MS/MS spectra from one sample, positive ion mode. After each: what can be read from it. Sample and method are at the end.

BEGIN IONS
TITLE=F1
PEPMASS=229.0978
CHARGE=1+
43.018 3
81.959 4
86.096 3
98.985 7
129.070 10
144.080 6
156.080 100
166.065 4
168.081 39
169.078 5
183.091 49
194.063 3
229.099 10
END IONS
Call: C13H13N2O2+; most likely C13H12N2O2 as [M+H]+. No structure assigned.
Annotated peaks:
- 129.070 C10H9+
- 144.080 C10H10N+ (loss of C3H3NO2)
- 156.080 C11H10N+ (loss of C2H3NO2)
- 166.065 C12H8N+ (loss of CH5NO2)
- 168.081 C12H10N+ (loss of CH3NO2)
- 183.091 C12H11N2+ (loss of CH2O2)
- 229.099 C13H13N2O2+ precursor
Chance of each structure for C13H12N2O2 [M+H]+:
- 28% CC1=NC(C(=O)O)Cc2c1[nH]c1ccccc21
- 20% 1,2,3,4-tetrahydroazepino[4,5-b]indole-2-carboxylic acid, O=C(O)C1CC2=c3ccccc3=NC2=CCN1
- 5% 1,2,5,6-tetrahydroazepino[4,5-b]indole-5-carboxylic acid, O=C(O)C1C=NCCc2c1[nH]c1ccccc21
- 47% other

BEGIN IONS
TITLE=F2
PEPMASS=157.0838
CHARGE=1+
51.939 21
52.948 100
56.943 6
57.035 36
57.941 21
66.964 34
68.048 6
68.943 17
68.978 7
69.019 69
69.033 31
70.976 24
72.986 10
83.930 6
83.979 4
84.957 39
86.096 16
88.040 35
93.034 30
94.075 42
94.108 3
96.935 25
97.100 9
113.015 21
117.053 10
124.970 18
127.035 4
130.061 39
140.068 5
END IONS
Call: Unknown.

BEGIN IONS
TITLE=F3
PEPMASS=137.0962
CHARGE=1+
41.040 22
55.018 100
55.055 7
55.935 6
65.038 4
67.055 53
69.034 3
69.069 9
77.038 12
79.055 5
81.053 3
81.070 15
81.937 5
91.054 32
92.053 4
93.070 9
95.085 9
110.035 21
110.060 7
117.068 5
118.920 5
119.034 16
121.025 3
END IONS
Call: The ion is C9H13O+.
Annotated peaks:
- 55.018 C3H3O+ (loss of C6H10)
- 55.055 C4H7+ (loss of C5H6O)
- 65.038 C5H5+ (loss of C4H8O)
- 67.055 C5H7+ (loss of C4H6O)
- 69.069 C5H9+ (loss of C4H4O)
- 77.038 C6H5+ (loss of C3H8O)
- 81.070 C6H9+ (loss of C3H4O)
- 91.054 C7H7+ (loss of C2H6O)
- 93.070 C7H9+ (loss of C2H4O)
- 95.085 C7H11+ (loss of C2H2O)
Chance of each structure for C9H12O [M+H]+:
- 11% C#CCCCCC(=O)C=C (in silico)
- 4% 6-methylideneocta-1,7-dien-3-one, C=CC(=C)CCC(=O)C=C
- 85% other

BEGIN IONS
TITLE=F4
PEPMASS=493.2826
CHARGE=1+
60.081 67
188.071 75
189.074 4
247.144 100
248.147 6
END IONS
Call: The ion is C28H37N4O4+.
Annotated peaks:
- 60.081 C3H10N+
- 188.071 C11H10NO2+
- 247.144 C14H19N2O2+

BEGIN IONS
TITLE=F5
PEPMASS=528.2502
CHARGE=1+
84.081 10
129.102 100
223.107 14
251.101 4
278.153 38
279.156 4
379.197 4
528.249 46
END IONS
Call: C23H38N5O7S+; most likely C23H37N5O7S as [M+H]+. No structure assigned.
Annotated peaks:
- 84.081 C5H10N+
- 129.102 C6H13N2O+
- 223.107 C11H15N2O3+
- 528.249 C23H38N5O7S+ precursor
Chance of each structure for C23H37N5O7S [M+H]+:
- 17% CSCCC(NC(=O)C(CCCCN)NC(=O)C(Cc1ccc(O)cc1)NC(=O)C(N)CO)C(=O)O (in silico)
- 83% other

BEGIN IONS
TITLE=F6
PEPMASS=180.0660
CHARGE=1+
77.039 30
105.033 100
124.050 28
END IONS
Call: The ion is C9H10NO3+. Likely class: Benzene and substituted derivatives.
Annotated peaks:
- 77.039 C6H5+
- 105.033 C7H5O+ (loss of C2H5NO2)

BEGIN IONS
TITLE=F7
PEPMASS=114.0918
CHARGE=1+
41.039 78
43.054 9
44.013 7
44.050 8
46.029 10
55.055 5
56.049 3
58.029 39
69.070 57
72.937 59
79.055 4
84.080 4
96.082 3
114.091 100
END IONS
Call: C6H12NO+; most likely C6H11NO as [M+H]+. No structure assigned.
Annotated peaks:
- 41.039 C3H5+ (loss of C3H7NO)
- 43.054 C3H7+ (loss of C3H5NO)
- 44.013 CH2NO+ (loss of C5H10)
- 44.050 C2H6N+ (loss of C4H6O)
- 46.029 CH4NO+ (loss of C5H8)
- 55.055 C4H7+ (loss of C2H5NO)
- 58.029 C2H4NO+ (loss of C4H8)
- 69.070 C5H9+ (loss of CH3NO)
- 79.055 C6H7+ (loss of H2O + NH3)
- 84.080 C5H10N+ (loss of CH2O)
- 114.091 C6H12NO+ precursor
Chance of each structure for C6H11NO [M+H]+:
- 28% N-Formylpiperidine, O=CN1CCCCC1
- 12% Caprolactam, OC1=NCCCCC1
- 60% other

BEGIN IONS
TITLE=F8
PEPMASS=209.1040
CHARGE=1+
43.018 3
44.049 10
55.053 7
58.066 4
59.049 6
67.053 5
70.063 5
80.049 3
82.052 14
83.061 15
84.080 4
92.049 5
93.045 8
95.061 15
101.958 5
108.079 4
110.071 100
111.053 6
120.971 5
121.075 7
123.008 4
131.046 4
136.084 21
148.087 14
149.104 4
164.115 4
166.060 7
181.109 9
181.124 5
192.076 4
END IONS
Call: C9H13N4O2+; most likely C9H12N4O2 as [M+H]+. No structure assigned. Likely class: Carboxylic acids and derivatives.
Annotated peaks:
- 44.049 C2H6N+
- 55.053 C4H7+
- 59.049 C3H7O+
- 83.061 C4H7N2+
- 92.049 C6H6N+
- 93.045 C5H5N2+
- 95.061 C5H7N2+
- 110.071 C5H8N3+ (loss of C4H5NO2)
- 148.087 C8H10N3+ (loss of CH3NO2)

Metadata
Source: Homo sapiens
Acquired on: 6545 Q-TOF LC/MS
Dose: 50 uL injection
Project: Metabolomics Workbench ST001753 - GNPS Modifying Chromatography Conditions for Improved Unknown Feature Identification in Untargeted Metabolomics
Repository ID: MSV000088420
